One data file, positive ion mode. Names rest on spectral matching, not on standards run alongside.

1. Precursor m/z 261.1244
261.1246 | 100.0 C14H17N2O3+ (precursor) / 136.0759 | 28.0 C8H10NO+ / 107.0495 | 21.7 C7H7O+ / 155.0824 | 15.1 C7H11N2O2+ / 154.0745 | 7.8 C7H10N2O2+• / 233.1305 | 7.1 / 157.1343 | 4.7 / 244.1667 | 4.1 / 86.0959 | 3.6 / 147.0448 | 3.0 C9H7O2+ / 137.0790 | 2.8 / 113.0707 | 2.7 C5H9N2O+ / 188.1087 | 2.2 / 234.1314 | 1.7 / 156.0755 | 1.5 / 98.0601 | 1.5 C5H8NO+ / 119.0496 | 1.2 C8H7O+ / 153.0674 | 1.0
Assignment: C14H16N2O3, [M+H]+: cyclo(tyrosyl-prolyl) or an isomer (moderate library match). O=C1C(Cc2ccc(O)cc2)N=C(O)C2CCCN12. (Organic acids and derivatives > Carboxylic acids and derivatives). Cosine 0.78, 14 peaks. RT 1.5 min.

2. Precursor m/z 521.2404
261.1241 | 100.0 C14H17N2O3+ / 136.0762 | 17.3 C8H10NO+ / 262.1291 | 14.3 / 155.0809 | 7.9 C7H11N2O2+ / 107.0488 | 7.8 C7H7O+ / 259.0937 | 5.1 C10H15N2O6+ / 360.6891 | 5.1 / 277.1013 | 4.9 C22H13+ / 84.0443 | 4.3 C4H6NO+ / 215.1422 | 3.8 / 233.1267 | 3.6 / 86.0967 | 3.3
Assignment: Ion formula C28H33N4O6+; adduct and structure open. Class: Carboxylic acids and derivatives. RT 1.6 min.

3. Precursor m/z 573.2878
573.2881 | 100.0 C24H41N6O10+ (precursor) / 187.1078 | 42.8 C8H15N2O3+ / 227.1040 | 42.8 / 199.1077 | 32.3 C9H15N2O3+ / 340.1874 | 24.2 C16H26N3O5+ / 86.0963 | 19.1 C5H12N+ / 454.2308 | 16.4 C20H32N5O7+ / 330.1662 | 15.6 C14H24N3O6+ / 367.1620 | 12.1 / 268.0933 | 11.2 C11H14N3O5+ / 217.0829 | 10.1 / 120.0811 | 9.8 C8H10N+ / 358.1770 | 9.6 / 181.0975 | 9.4 C9H13N2O2+ / 347.1932 | 8.9 C14H27N4O6+ / 429.2349 | 8.8 C19H33N4O7+ / 401.2442 | 8.3 / 197.1299 | 8.0 C10H17N2O2+
Assignment: C24H41N6O10+; most likely C24H40N6O10 as [M+H]+. No structure assigned. Class: Polypeptides. RT 1.6 min.
Chance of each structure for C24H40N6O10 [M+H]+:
CC(C)CC(NC(=O)C(CCC(=O)O)NC(=O)C1CCCN1)C(=O)NC(CC(N)=O)C(=O)NC(C(=O)O)C(C)O (in silico): 0.11
none of these: 0.89

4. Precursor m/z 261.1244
261.1247 | 100.0 C14H17N2O3+ (precursor) / 136.0763 | 31.4 C8H10NO+ / 107.0494 | 26.3 C7H7O+ / 155.0816 | 15.5 C7H11N2O2+ / 154.0736 | 10.2 C7H10N2O2+• / 233.1304 | 9.1 / 86.0964 | 4.6 / 113.0715 | 4.5 C5H9N2O+ / 157.1340 | 4.2 / 137.0799 | 3.4 / 147.0443 | 2.9 C9H7O2+ / 244.1662 | 2.8 / 108.0537 | 2.4 / 188.1085 | 2.3 / 98.0589 | 2.1 / 153.0670 | 2.1 C7H9N2O2+ / 119.0503 | 2.0 C8H7O+ / 156.0834 | 1.7
Assignment: C14H16N2O3, [M+H]+: cyclo(tyrosyl-prolyl) or an isomer (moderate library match). O=C1C(Cc2ccc(O)cc2)N=C(O)C2CCCN12. Compound class: Organic acids and derivatives > Carboxylic acids and derivatives. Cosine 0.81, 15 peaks. RT 1.5 min.

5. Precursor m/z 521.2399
261.1241 | 100.0 C14H17N2O3+ / 262.1273 | 17.1 / 136.0759 | 13.7 C8H10NO+ / 360.6884 | 10.4 / 155.0818 | 7.3 C7H11N2O2+ / 107.0492 | 6.6 C7H7O+ / 259.0931 | 6.5 C10H15N2O6+ / 102.0554 | 5.7 C4H8NO2+ / 86.0967 | 4.7 C5H12N+ / 215.1391 | 4.5 C10H19N2O3+ / 277.1034 | 4.3 / 341.2133 | 3.8 / 243.1330 | 3.8 / 84.0449 | 3.5 / 154.0743 | 3.5 / 233.1329 | 3.3 / 197.1274 | 3.0
Assignment: Ion formula C28H33N4O6+; adduct and structure open. RT 1.6 min.

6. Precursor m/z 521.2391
261.1238 | 100.0 C14H17N2O3+ / 136.0760 | 25.7 C8H10NO+ / 262.1275 | 15.3 / 155.0806 | 9.2 C7H11N2O2+ / 107.0490 | 6.3 C7H7O+ / 233.1286 | 6.0 C13H17N2O2+ / 360.6903 | 6.0 / 154.0733 | 5.9 / 86.0963 | 4.9 C5H12N+ / 361.1924 | 4.0
Assignment: Ion formula C28H33N4O6+; adduct and structure open. Class: Carboxylic acids and derivatives. RT 1.6 min.

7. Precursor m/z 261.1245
261.1245 | 100.0 C14H17N2O3+ (precursor) / 136.0750 | 46.0 C8H10NO+ / 107.0491 | 41.8 C7H7O+ / 157.1339 | 28.5 / 244.1656 | 23.9 / 154.0730 | 23.8 C7H10N2O2+• / 86.0957 | 21.6 C5H12N+ / 155.0815 | 20.9 C7H11N2O2+ / 233.1288 | 11.4 C13H17N2O2+ / 147.1129 | 9.2 / 113.0692 | 7.9 / 147.0433 | 7.2 C9H7O2+ / 171.1161 | 6.7 C13H15+ / 98.0583 | 6.5 / 156.0755 | 6.5 / 84.0785 | 6.3 / 91.0510 | 5.2 C2H7N2O2+ / 137.0812 | 5.1
Assignment: Ion formula C14H17N2O3+; adduct and structure open. Class: Carboxylic acids and derivatives. May be an in-source fragment. RT 1.5 min.

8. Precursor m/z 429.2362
245.1143 | 100.0 C10H17N2O5+ / 86.0961 | 16.0 C5H12N+ / 197.1294 | 15.4 C10H17N2O2+ / 157.1335 | 12.9 C8H17N2O+ / 217.1208 | 7.3 / 246.1170 | 6.7 / 169.1335 | 6.1 C9H17N2O+ / 296.1961 | 5.7 C15H26N3O3+ / 183.1495 | 5.3 C10H19N2O+ / 211.1446 | 5.2 C11H19N2O2+ / 427.2554 | 5.1 / 102.0539 | 4.2 / 244.1292 | 3.8 / 133.0603 | 3.7 / 187.1011 | 3.6 / 185.1301 | 3.6 / 247.1306 | 3.5 / 130.0496 | 3.4
Assignment: C19H33N4O7+; most likely C19H32N4O7 as [M+H]+. No structure assigned. Class: Polypeptides. RT 1.6 min.
Chance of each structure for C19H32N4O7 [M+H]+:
CCC(C)C(NC(=O)C(C)N)C(=O)N1CCCC1C(=O)NC(CCC(=O)O)C(=O)O (in silico): 0.09
CC(C)CC(NC(=O)C(C)N)C(=O)N1CCCC1C(=O)NC(CCC(=O)O)C(=O)O (in silico): 0.04
none of these: 0.87

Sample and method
Species: Escherichia coli
Instrument: maXis 4G
Preparation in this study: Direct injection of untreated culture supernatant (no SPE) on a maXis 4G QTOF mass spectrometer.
Method: direct injection, maXis 4G
Setting: American Gut bloom isolates
Extract: untreated, no SPE
Material: culture supernatant
Title: AMG Bloom Attack untreated supernatant
